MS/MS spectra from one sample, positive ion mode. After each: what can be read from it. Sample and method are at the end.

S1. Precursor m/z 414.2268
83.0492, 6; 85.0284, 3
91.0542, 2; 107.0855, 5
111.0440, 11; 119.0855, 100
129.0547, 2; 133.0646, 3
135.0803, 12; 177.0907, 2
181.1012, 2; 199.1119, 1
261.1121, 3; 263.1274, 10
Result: Ion C24H32NO5+, likely [M+NH4]+ of C24H28O5; structure open. (p = 0.96). tR 5.3 min.
Peak formulas, by exact mass: 83.0492 C5H7O+; 107.0855 C8H11+; 111.0440 C6H7O2+; 119.0855 C9H11+; 135.0803 C9H11O+; 263.1274 C15H19O4+

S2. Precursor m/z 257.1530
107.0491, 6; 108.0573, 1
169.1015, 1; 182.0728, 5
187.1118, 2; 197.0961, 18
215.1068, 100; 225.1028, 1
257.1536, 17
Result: The ion is C17H21O2+. (p = 1.00). tR 4.9 min.
Peak formulas, by exact mass: 107.0491 C7H7O+; 197.0961 C14H13O+ (C3H8O lost); 215.1068 C14H15O2+ (C3H6 lost); 257.1536 C17H21O2+ (precursor)

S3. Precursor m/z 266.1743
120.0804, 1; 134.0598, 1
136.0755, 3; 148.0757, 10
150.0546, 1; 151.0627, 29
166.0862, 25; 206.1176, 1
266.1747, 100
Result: Ion C15H24NO3+, likely [M+H]+ of C15H23NO3; structure open. Class: Benzene and substituted derivatives. (p = 1.00). tR 5.0 min.
Ranked candidates for C15H23NO3 [M+H]+: 2-butoxyethyl 4-(dimethylamino)benzoate, CCCCOCCOC(=O)c1ccc(N(C)C)cc1 0.46; 6-hydroxyhexyl 4-(dimethylamino)benzoate, CN(C)c1ccc(C(=O)OCCCCCCO)cc1 0.23; not listed 0.31
Peak formulas, by exact mass: 136.0755 C8H10NO+; 148.0757 C9H10NO+; 151.0627 C8H9NO2+•; 166.0862 C9H12NO2+; 206.1176 C12H16NO2+ (C3H8O lost); 266.1747 C15H24NO3+ (precursor)

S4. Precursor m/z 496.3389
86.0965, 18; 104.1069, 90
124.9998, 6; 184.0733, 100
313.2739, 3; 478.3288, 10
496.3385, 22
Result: Level 3: LPC 16:0 | C24H50NO7P | [M+H]+. tR 5.0 min.
Peak formulas, by exact mass: 86.0965 C5H12N+; 104.1069 C5H14NO+; 124.9998 C2H6O4P+; 184.0733 C5H15NO4P+; 478.3288 C24H49NO6P+ (H2O lost); 496.3385 C24H51NO7P+ (precursor)

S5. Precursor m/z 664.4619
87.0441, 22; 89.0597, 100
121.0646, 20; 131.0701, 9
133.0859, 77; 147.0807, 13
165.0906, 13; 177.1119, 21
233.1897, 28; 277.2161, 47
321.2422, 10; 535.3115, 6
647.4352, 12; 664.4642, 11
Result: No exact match. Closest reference: Nonoxynol-9, CCCCCCCCCc1ccc(OCCOCCOCCOCCOCCOCCOCCOCCOCCO)cc1 ([M+NH4]+ 634.4525), shifted by +30.0106 (+CH2O). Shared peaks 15, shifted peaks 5. Likely C34H62O11, observed as [M+NH4]+. The scaffold is a hypothesis. tR 5.2 min.
Peak formulas, by exact mass: 87.0441 C4H7O2+; 89.0597 C4H9O2+; 121.0646 C8H9O+; 131.0701 C6H11O3+; 133.0859 C6H13O3+; 147.0807 C10H11O+; 165.0906 C10H13O2+; 177.1119 C8H17O4+; 277.2161 C18H29O2+; 321.2422 C20H33O3+; 647.4352 C34H63O11+ (NH3 lost); 664.4642 C34H66NO11+ (precursor)

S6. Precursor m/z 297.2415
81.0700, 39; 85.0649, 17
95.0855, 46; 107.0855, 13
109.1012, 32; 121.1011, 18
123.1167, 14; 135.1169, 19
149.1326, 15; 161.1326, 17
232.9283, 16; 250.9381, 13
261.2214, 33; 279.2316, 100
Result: The ion is C18H33O3+. (p = 1.00). tR 4.5 min.
Peak formulas, by exact mass: 81.0700 C6H9+; 85.0649 C5H9O+; 95.0855 C7H11+; 107.0855 C8H11+; 109.1012 C8H13+; 121.1011 C9H13+; 123.1167 C9H15+; 135.1169 C10H15+; 149.1326 C11H17+; 161.1326 C12H17+; 261.2214 C18H29O+ (2 H2O lost); 279.2316 C18H31O2+ (H2O lost)

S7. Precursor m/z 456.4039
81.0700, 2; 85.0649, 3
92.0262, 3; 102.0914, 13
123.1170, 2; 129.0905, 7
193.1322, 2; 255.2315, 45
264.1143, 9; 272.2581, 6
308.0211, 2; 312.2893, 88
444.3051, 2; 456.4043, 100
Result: The ion is C27H54NO4+. Class: Fatty Acyls. (p = 0.99). tR 5.2 min.
Peak formulas, by exact mass: 102.0914 C5H12NO+; 129.0905 C7H13O2+; 255.2315 C16H31O2+; 272.2581 C16H34NO2+; 312.2893 C19H38NO2+; 456.4043 C27H54NO4+ (precursor)

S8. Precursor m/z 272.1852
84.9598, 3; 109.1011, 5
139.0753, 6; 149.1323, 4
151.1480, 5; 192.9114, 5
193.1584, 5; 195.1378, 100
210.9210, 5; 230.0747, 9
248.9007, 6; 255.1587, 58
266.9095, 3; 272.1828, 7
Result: Ion C14H26NO4+, likely [M+NH4]+ of C14H22O4; structure open. (p = 0.97). tR 3.8 min.
Peak formulas, by exact mass: 109.1011 C8H13+; 139.0753 C8H11O2+; 149.1323 C11H17+; 151.1480 C11H19+; 193.1584 C13H21O+ (CH5NO3 lost); 195.1378 C12H19O2+ (C2H7NO2 lost); 255.1587 C14H23O4+ (NH3 lost); 272.1828 C14H26NO4+ (precursor)

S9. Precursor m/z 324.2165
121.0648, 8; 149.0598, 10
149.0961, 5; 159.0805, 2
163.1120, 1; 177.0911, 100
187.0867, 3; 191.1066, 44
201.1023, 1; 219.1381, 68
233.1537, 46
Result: The ion is C18H30NO4+. (p = 0.99). tR 4.5 min.
Peak formulas, by exact mass: 121.0648 C8H9O+; 149.0598 C9H9O2+; 149.0961 C10H13O+; 177.0911 C11H13O2+; 191.1066 C12H15O2+; 219.1381 C14H19O2+; 233.1537 C15H21O2+ (C3H9NO2 lost)

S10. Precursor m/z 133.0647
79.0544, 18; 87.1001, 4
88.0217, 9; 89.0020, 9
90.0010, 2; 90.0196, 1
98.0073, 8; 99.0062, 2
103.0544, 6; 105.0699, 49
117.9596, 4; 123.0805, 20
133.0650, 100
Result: The ion is C9H9O+. Class: Benzene and substituted derivatives. (p = 1.00). tR 4.1 min.
Peak formulas, by exact mass: 79.0544 C6H7+ (C3H2O lost); 103.0544 C8H7+ (CH2O lost); 105.0699 C8H9+ (CO lost); 133.0650 C9H9O+ (precursor)

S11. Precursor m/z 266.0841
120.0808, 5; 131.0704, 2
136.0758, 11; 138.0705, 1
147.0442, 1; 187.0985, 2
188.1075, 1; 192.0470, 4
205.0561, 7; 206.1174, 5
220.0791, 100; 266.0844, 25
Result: The ion is C13H16NO3S+. (p = 0.99). tR 3.8 min.
Peak formulas, by exact mass: 120.0808 C8H10N+; 136.0758 C8H10NO+; 192.0470 C10H10NOS+ (C3H6O2 lost); 206.1174 C12H16NO2+ (COS lost); 220.0791 C12H14NOS+ (CH2O2 lost); 266.0844 C13H16NO3S+ (precursor)

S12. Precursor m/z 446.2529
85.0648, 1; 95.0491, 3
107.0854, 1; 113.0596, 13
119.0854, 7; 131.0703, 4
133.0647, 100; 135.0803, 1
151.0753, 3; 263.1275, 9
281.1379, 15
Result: Ion C25H36NO6+, likely [M+NH4]+ of C25H32O6; structure open. (p = 0.91). tR 4.8 min.
Ranked candidates for C25H32O6 [M+NH4]+: Cc1ccc(C2OC3COC(c4ccc(C(C)C)cc4)OC3C(C(O)CO)O2)cc1C 0.18; Cc1ccc(C2OCC3OC(c4ccc(C(C)C)cc4)OC(C(O)CO)C3O2)cc1C 0.10; Cc1ccc(C2OC(C(O)CO)C3OC(c4ccc(C)c(C)c4)OC(C)C3O2)cc1C 0.05; not listed 0.67
Peak formulas, by exact mass: 113.0596 C6H9O2+; 119.0854 C9H11+; 133.0647 C9H9O+; 263.1275 C15H19O4+; 281.1379 C15H21O5+

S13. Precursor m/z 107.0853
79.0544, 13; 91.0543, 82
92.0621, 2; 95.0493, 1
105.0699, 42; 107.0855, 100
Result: The ion is C8H11+. (p = 1.00). tR 4.5 min.
Ranked candidates for C8H12O [M+H-H2O]+: 2,5-dimethylcyclohexa-2,4-dien-1-ol, CC1=CC=C(C)C(O)C1 0.07; 1,5-dimethylcyclohexa-2,4-dien-1-ol, CC1=CC=CC(C)(O)C1 0.06; 1,4-dimethylcyclohexa-2,4-dien-1-ol, CC1=CCC(C)(O)C=C1 0.05; not listed 0.82
Peak formulas, by exact mass: 79.0544 C6H7+ (C2H4 lost); 91.0543 C7H7+ (CH4 lost); 107.0855 C8H11+ (precursor)

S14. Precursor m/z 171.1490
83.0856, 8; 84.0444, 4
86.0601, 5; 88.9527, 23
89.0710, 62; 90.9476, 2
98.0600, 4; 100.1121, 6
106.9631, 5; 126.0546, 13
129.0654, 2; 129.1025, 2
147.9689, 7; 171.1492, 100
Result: Ion C9H19N2O+, likely [M+H]+ of C9H18N2O; structure open. (p = 0.94). tR 4.9 min.
Ranked candidates for C9H18N2O [M+H]+: 2-amino-N-cyclohexylpropanamide, CC(N)C(=O)NC1CCCCC1 0.14; 1-Cyclohexyl-3-ethylurea, CCNC(=O)NC1CCCCC1 0.06; not listed 0.80
Peak formulas, by exact mass: 83.0856 C6H11+ (C3H8N2O lost); 84.0444 C4H6NO+ (C5H13N lost); 86.0601 C4H8NO+ (C5H11N lost); 89.0710 C3H9N2O+ (C6H10 lost); 98.0600 C5H8NO+ (C4H11N lost); 100.1121 C6H14N+ (C3H5NO lost); 171.1492 C9H19N2O+ (precursor)

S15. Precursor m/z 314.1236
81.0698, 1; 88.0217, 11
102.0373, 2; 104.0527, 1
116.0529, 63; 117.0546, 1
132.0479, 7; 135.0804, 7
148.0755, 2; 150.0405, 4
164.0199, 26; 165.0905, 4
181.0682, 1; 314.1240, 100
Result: Formula C15H23NO2S2 ([M+H]+), rings plus double bonds: 5. No structure assigned. tR 4.1 min.
Peak formulas, by exact mass: 88.0217 C3H6NS+; 116.0529 C5H10NS+; 132.0479 C5H10NOS+; 135.0804 C9H11O+; 150.0405 C5H12NS2+; 164.0199 C5H10NOS2+; 165.0905 C10H13O2+; 314.1240 C15H24NO2S2+ (precursor)

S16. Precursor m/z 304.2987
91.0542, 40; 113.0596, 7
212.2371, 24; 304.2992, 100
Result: [M]+ of C21H38N: Benzododecinium, CCCCCCCCCCCC[N+](C)(C)Cc1ccccc1, or an isomer much like it. Class: Benzene and substituted derivatives. (p = 0.97). tR 5.0 min.
Ranked candidates for C21H38N [M]+: Benzododecinium, CCCCCCCCCCCC[N+](C)(C)Cc1ccccc1 0.97; not listed 0.03
Peak formulas, by exact mass: 91.0542 C7H7+; 212.2371 C14H30N+ (C7H8 lost); 304.2992 C21H38N+ (precursor)

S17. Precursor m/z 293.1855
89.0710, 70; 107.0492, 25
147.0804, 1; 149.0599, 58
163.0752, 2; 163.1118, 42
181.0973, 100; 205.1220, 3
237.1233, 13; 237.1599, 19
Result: Ion C16H25N2O3+, likely [M+H]+ of C16H24N2O3; structure open. Class: Benzene and substituted derivatives. (p = 0.94). tR 4.2 min.
Ranked candidates for C16H24N2O3 [M+H]+: CCC(=O)NNC(=O)CCc1ccc(O)c(C(C)(C)C)c1 (in silico) 0.19; not listed 0.81
Peak formulas, by exact mass: 89.0710 C3H9N2O+; 107.0492 C7H7O+; 149.0599 C9H9O2+; 163.1118 C11H15O+; 181.0973 C9H13N2O2+; 237.1233 C12H17N2O3+ (C4H8 lost); 237.1599 C13H21N2O2+ (C3H4O lost)

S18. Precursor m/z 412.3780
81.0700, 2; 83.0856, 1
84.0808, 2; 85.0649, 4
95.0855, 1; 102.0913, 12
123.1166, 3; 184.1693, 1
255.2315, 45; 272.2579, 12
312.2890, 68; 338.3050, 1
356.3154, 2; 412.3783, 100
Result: Ion C25H50NO3+, likely [M+H]+ of C25H49NO3; structure open. Class: Fatty Acyls. (p = 0.90). tR 5.2 min.
Ranked candidates for C25H49NO3 [M+H]+: CCCCCCCCCCCCCC(=O)OCCN1C(C)(C)CC(O)CC1(C)C (in silico) 0.18; not listed 0.82
Peak formulas, by exact mass: 85.0649 C5H9O+; 102.0913 C5H12NO+; 123.1166 C9H15+; 255.2315 C16H31O2+; 272.2579 C16H34NO2+; 312.2890 C19H38NO2+; 412.3783 C25H50NO3+ (precursor)

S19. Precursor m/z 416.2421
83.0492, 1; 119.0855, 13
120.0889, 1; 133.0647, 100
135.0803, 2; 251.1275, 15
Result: Ion C24H34NO5+, likely [M+NH4]+ of C24H30O5; structure open. (p = 0.96). tR 5.1 min.
Peak formulas, by exact mass: 119.0855 C9H11+; 133.0647 C9H9O+; 251.1275 C14H19O4+

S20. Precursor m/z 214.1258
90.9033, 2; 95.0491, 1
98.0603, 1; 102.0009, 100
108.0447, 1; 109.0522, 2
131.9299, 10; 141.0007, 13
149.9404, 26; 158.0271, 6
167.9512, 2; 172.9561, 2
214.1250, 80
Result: Best structure, with high confidence: Octhilinone, CCCCCCCCn1sccc1=O (C11H19NOS, [M+H]+). (p = 0.95). tR 4.3 min.
Ranked candidates for C11H19NOS [M+H]+: Octhilinone, CCCCCCCCn1sccc1=O 0.95; not listed 0.05
Peak formulas, by exact mass: 102.0009 C3H4NOS+; 214.1250 C11H20NOS+ (precursor)

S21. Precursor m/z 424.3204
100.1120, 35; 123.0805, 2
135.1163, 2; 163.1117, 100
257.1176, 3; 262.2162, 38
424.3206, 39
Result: Ion C28H42NO2+, likely [M+H]+ of C28H41NO2; structure open. Class: Benzene and substituted derivatives. (p = 0.98). tR 4.8 min.
Ranked candidates for C28H41NO2 [M+H]+: CC(C)(C)c1ccc(O)c(CN(Cc2cc(C(C)(C)C)ccc2O)C2CCCCC2)c1 0.49; Cc1cc(CN(Cc2cc(C)cc(C(C)C)c2O)C2CCCCC2)c(O)c(C(C)C)c1 (in silico) 0.05; not listed 0.46
Peak formulas, by exact mass: 100.1120 C6H14N+; 163.1117 C11H15O+; 262.2162 C17H28NO+; 424.3206 C28H42NO2+ (precursor)

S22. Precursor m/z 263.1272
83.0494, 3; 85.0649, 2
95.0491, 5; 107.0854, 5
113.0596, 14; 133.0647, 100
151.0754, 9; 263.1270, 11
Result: The ion is C15H19O4+. (p = 1.00). tR 4.8 min.
Peak formulas, by exact mass: 95.0491 C6H7O+; 107.0854 C8H11+; 113.0596 C6H9O2+; 133.0647 C9H9O+; 151.0754 C9H11O2+; 263.1270 C15H19O4+ (precursor)

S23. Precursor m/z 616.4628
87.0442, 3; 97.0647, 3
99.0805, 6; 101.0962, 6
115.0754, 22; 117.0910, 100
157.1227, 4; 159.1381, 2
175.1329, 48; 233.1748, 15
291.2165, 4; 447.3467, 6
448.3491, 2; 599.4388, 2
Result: [M+NH4]+ of C30H62O11: PPG (10), CC(O)COC(C)COC(C)COC(C)COC(C)COC(C)COC(C)COC(C)COC(C)COC(C)CO, or an isomer much like it. Class: Organooxygen compounds. (p = 0.95). tR 4.3 min.
Ranked candidates for C30H62O11 [M+NH4]+: PPG (10), CC(O)COC(C)COC(C)COC(C)COC(C)COC(C)COC(C)COC(C)COC(C)COC(C)CO 0.48; CC(O)COC(C)COC(C)COC(C)COC(C)COCC(C)OCC(C)OCC(C)OCC(C)OCC(C)O 0.10; not listed 0.42
Peak formulas, by exact mass: 99.0805 C6H11O+; 101.0962 C6H13O+; 115.0754 C6H11O2+; 117.0910 C6H13O2+; 157.1227 C9H17O2+; 175.1329 C9H19O3+; 233.1748 C12H25O4+; 291.2165 C15H31O5+

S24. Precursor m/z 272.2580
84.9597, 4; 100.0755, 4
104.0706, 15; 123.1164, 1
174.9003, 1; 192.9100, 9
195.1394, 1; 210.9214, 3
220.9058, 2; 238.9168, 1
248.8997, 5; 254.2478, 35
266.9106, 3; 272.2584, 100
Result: The ion is C16H34NO2+. (p = 1.00). tR 4.1 min.
Peak formulas, by exact mass: 100.0755 C5H10NO+; 104.0706 C4H10NO2+; 254.2478 C16H32NO+ (H2O lost); 272.2584 C16H34NO2+ (precursor)

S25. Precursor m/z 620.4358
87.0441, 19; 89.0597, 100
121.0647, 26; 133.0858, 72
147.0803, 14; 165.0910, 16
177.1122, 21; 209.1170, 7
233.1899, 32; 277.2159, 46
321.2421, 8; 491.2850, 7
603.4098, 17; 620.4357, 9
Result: Level 3: related to the [M+NH4]+ ion of Nonoxynol-9, CCCCCCCCCc1ccc(OCCOCCOCCOCCOCCOCCOCCOCCOCCO)cc1, with -CH2 (-14.0157 Da). 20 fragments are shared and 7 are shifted. That gives C32H58O10 ([M+NH4]+). Reads as one CH2 fewer (demethylated form or lower homolog). Treat the relationship as a lead only. tR 5.2 min.
Peak formulas, by exact mass: 87.0441 C4H7O2+; 89.0597 C4H9O2+; 121.0647 C8H9O+; 133.0858 C6H13O3+; 147.0803 C10H11O+; 165.0910 C10H13O2+; 177.1122 C8H17O4+; 209.1170 C12H17O3+; 233.1899 C16H25O+; 277.2159 C18H29O2+; 321.2421 C20H33O3+; 491.2850 C24H43O10+; 603.4098 C32H59O10+ (NH3 lost); 620.4357 C32H62NO10+ (precursor)

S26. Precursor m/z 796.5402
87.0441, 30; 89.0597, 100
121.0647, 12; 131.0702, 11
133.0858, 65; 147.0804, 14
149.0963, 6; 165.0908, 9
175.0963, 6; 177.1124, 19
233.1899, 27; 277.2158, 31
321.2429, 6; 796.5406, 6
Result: Ion C40H78NO14+, likely [M+NH4]+ of C40H74O14; structure open. Class: Benzene and substituted derivatives. (p = 0.98). tR 5.2 min.
Ranked candidates for C40H74O14 [M+NH4]+: Triton X-100.13, CC(C)(C)CC(C)(C)c1ccc(OCCOCCOCCOCCOCCOCCOCCOCCOCCOCCOCCOCCOCCO)cc1 0.48; CCCCCCCCc1ccc(OCCOCCOCCOCCOCCOCCOCCOCCOCCOCCOCCOCCOCCO)cc1 0.15; not listed 0.37
Peak formulas, by exact mass: 87.0441 C4H7O2+; 89.0597 C4H9O2+; 121.0647 C8H9O+; 131.0702 C6H11O3+; 133.0858 C6H13O3+; 147.0804 C10H11O+; 149.0963 C10H13O+; 165.0908 C10H13O2+; 175.0963 C8H15O4+; 177.1124 C8H17O4+; 233.1899 C16H25O+; 277.2158 C18H29O2+; 321.2429 C20H33O3+; 796.5406 C40H78NO14+ (precursor)

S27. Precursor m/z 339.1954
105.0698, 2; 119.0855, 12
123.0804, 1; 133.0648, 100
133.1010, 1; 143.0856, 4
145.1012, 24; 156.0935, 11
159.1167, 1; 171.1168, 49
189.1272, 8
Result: The ion is C22H27O3+. Class: Benzene and substituted derivatives. (p = 1.00). tR 4.6 min.
Peak formulas, by exact mass: 119.0855 C9H11+; 133.0648 C9H9O+; 145.1012 C11H13+; 156.0935 C12H12+•; 171.1168 C13H15+; 189.1272 C13H17O+

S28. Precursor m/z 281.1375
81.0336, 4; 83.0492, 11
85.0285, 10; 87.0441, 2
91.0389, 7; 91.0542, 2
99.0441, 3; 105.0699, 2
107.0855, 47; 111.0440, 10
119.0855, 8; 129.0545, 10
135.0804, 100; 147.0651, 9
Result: The ion is C15H21O5+. (p = 0.99). tR 4.5 min.
Ranked candidates for C15H22O6 [M+H-H2O]+: Cc1ccc(C2OC(CO)C(O)C(C(O)CO)O2)cc1C 0.09; Cc1ccc(C2OCC(O)C(C(O)C(O)CO)O2)c(C)c1 0.05; not listed 0.86
Peak formulas, by exact mass: 81.0336 C5H5O+; 83.0492 C5H7O+; 85.0285 C4H5O2+; 91.0389 C3H7O3+; 107.0855 C8H11+; 111.0440 C6H7O2+; 119.0855 C9H11+; 129.0545 C6H9O3+; 135.0804 C9H11O+; 147.0651 C6H11O4+

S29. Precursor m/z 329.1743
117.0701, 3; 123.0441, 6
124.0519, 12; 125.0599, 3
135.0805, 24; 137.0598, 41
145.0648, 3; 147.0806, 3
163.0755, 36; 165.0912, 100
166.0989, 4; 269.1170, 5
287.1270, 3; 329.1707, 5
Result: The ion is C20H25O4+. (p = 1.00). tR 4.2 min.
Peak formulas, by exact mass: 123.0441 C7H7O2+; 124.0519 C7H8O2+•; 135.0805 C9H11O+; 137.0598 C8H9O2+; 163.0755 C10H11O2+; 165.0912 C10H13O2+; 269.1170 C17H17O3+ (C3H8O lost); 329.1707 C20H25O4+ (precursor)

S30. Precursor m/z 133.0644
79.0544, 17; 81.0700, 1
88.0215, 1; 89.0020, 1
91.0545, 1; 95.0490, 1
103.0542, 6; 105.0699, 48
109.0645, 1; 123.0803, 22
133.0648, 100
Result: The ion is C9H9O+. Class: Benzene and substituted derivatives. (p = 1.00). tR 4.8 min.
Peak formulas, by exact mass: 79.0544 C6H7+ (C3H2O lost); 103.0542 C8H7+ (CH2O lost); 105.0699 C8H9+ (CO lost); 133.0648 C9H9O+ (precursor)

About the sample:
Organism or sample type: Homo sapiens
Mass spectrometer: Q Exactive
Clinical group: no disease reported
Method: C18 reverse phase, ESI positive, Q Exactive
Extract: methanol-water (1:1)
Material: tooth powder
Title: phase2 1000 teeth
